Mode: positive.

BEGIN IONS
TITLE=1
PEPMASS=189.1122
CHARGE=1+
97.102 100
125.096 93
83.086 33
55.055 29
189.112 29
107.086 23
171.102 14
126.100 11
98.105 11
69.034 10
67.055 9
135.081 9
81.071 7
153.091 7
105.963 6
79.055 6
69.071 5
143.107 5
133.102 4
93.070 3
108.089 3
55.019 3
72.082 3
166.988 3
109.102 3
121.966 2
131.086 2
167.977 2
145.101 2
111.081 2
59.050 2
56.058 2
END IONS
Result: Composition C9H17O4+; not identified further. Class: Fatty Acyls. Possibly formed in the source. (p = 1.00). Eluted at 3.1 min.
Fragment ions: 55.055 C4H7+; 67.055 C5H7+; 69.034 C4H5O+; 69.071 C5H9+; 79.055 C6H7+; 81.071 C6H9+; 83.086 C6H11+; 97.102 C7H13+ (loss of C2H4O4); 107.086 C8H11+ (loss of CH6O4); 125.096 C8H13O+ (loss of CH2O2 + H2O); 135.081 C9H11O+ (loss of 3 H2O); 143.107 C8H15O2+ (loss of CH2O2); 153.091 C9H13O2+ (loss of 2 H2O); 171.102 C9H15O3+ (loss of H2O); 189.112 precursor

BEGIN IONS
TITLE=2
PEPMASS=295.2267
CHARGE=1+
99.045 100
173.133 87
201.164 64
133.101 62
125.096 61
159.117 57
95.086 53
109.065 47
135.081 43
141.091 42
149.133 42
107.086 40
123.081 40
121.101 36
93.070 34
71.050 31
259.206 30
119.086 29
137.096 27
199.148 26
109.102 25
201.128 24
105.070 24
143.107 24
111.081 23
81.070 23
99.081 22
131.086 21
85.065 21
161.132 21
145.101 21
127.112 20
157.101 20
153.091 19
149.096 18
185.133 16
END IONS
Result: Ion C18H31O3+, likely [M+H]+ of C18H30O3; structure open. (p = 0.93). Eluted at 3.1 min.
Fragment ions: 71.050 C4H7O+; 81.070 C6H9+; 85.065 C5H9O+; 93.070 C7H9+; 95.086 C7H11+; 99.045 C5H7O2+; 99.081 C6H11O+; 105.070 C8H9+; 107.086 C8H11+; 109.065 C7H9O+; 109.102 C8H13+; 111.081 C7H11O+; 119.086 C9H11+; 121.101 C9H13+; 123.081 C8H11O+; 125.096 C8H13O+; 127.112 C8H15O+; 131.086 C10H11+; 133.101 C10H13+; 135.081 C9H11O+; 137.096 C9H13O+; 141.091 C8H13O2+; 143.107 C8H15O2+; 145.101 C11H13+; 149.096 C10H13O+; 149.133 C11H17+; 153.091 C9H13O2+; 157.101 C12H13+; 159.117 C12H15+; 161.132 C12H17+; 199.148 C15H19+ (loss of C3H12O3); 201.164 C15H21+ (loss of C3H10O3); 259.206 C18H27O+ (loss of 2 H2O)

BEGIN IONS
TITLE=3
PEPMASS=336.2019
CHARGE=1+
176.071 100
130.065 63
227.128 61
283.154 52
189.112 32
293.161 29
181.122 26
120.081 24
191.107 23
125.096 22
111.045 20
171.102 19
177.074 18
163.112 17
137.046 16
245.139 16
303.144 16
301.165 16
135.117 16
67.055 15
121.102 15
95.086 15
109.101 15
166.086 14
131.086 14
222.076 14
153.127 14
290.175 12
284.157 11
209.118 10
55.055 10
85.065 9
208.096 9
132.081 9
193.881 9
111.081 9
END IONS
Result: Composition C15H30NO7+; not identified further. (p = 0.99). Eluted at 3.1 min.
Fragment ions: 55.055 C4H7+; 67.055 C5H7+; 85.065 C5H9O+; 95.086 C7H11+; 109.101 C8H13+; 111.045 C6H7O2+; 111.081 C7H11O+; 121.102 C9H13+; 125.096 C8H13O+; 131.086 C10H11+; 135.117 C10H15+; 153.127 C10H17O+; 163.112 C11H15O+; 166.086 C9H12NO2+; 171.102 C9H15O3+; 176.071 C10H10NO2+; 181.122 C11H17O2+; 189.112 C9H17O4+; 191.107 C12H15O2+; 209.118 C12H17O3+; 227.128 C12H19O4+; 245.139 C12H21O5+ (loss of C3H9NO2); 283.154 C15H23O5+ (loss of 2 H2O + NH3); 293.161 C13H25O7+ (loss of C2H5N); 301.165 C15H25O6+ (loss of H2O + NH3)

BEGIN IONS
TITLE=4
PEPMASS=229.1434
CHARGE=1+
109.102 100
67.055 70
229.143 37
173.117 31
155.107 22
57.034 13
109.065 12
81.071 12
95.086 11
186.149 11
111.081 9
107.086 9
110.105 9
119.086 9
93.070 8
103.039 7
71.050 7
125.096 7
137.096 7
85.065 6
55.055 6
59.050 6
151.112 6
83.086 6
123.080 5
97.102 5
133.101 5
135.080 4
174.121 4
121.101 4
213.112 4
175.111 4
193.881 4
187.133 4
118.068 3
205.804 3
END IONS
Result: Ion C12H21O4+, likely [M+H]+ of C12H20O4; structure open. (p = 0.93). Eluted at 3.0 min.
Fragment ions: 55.055 C4H7+; 57.034 C3H5O+; 59.050 C3H7O+; 67.055 C5H7+; 71.050 C4H7O+; 81.071 C6H9+; 83.086 C6H11+; 85.065 C5H9O+; 93.070 C7H9+; 95.086 C7H11+; 97.102 C7H13+; 103.039 C4H7O3+; 107.086 C8H11+; 109.065 C7H9O+; 109.102 C8H13+; 111.081 C7H11O+; 119.086 C9H11+; 123.080 C8H11O+; 125.096 C8H13O+; 133.101 C10H13+ (loss of C2H8O4); 135.080 C9H11O+ (loss of C3H10O3); 137.096 C9H13O+ (loss of C3H8O3); 151.112 C10H15O+ (loss of C2H6O3); 155.107 C9H15O2+ (loss of C3H6O2); 173.117 C9H17O3+ (loss of C3H4O); 229.143 precursor

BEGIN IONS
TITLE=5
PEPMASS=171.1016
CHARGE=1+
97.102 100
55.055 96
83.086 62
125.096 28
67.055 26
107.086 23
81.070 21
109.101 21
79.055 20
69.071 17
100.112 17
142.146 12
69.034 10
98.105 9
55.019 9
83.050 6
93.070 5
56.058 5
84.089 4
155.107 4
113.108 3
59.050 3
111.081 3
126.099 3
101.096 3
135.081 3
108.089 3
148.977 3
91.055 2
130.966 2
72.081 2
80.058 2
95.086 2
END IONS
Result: Ion C9H15O3+, likely [M+H]+ of C9H14O3; structure open. (p = 0.75). Eluted at 3.0 min.
Fragment ions: 55.019 C3H3O+; 55.055 C4H7+; 67.055 C5H7+; 69.034 C4H5O+; 69.071 C5H9+; 79.055 C6H7+ (loss of C3H8O3); 81.070 C6H9+ (loss of C3H6O3); 83.050 C5H7O+ (loss of C4H8O2); 83.086 C6H11+ (loss of C3H4O3); 93.070 C7H9+ (loss of C2H6O3); 97.102 C7H13+ (loss of C2H2O3); 107.086 C8H11+ (loss of CH2O2 + H2O); 109.101 C8H13+ (loss of CH2O3); 125.096 C8H13O+ (loss of CH2O2)

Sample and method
Organism: Homo sapiens
MS platform: Q Exactive
Study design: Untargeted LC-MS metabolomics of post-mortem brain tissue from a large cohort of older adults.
Sample: material: brain tissue
Data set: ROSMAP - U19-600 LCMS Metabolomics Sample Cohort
Tags: brain
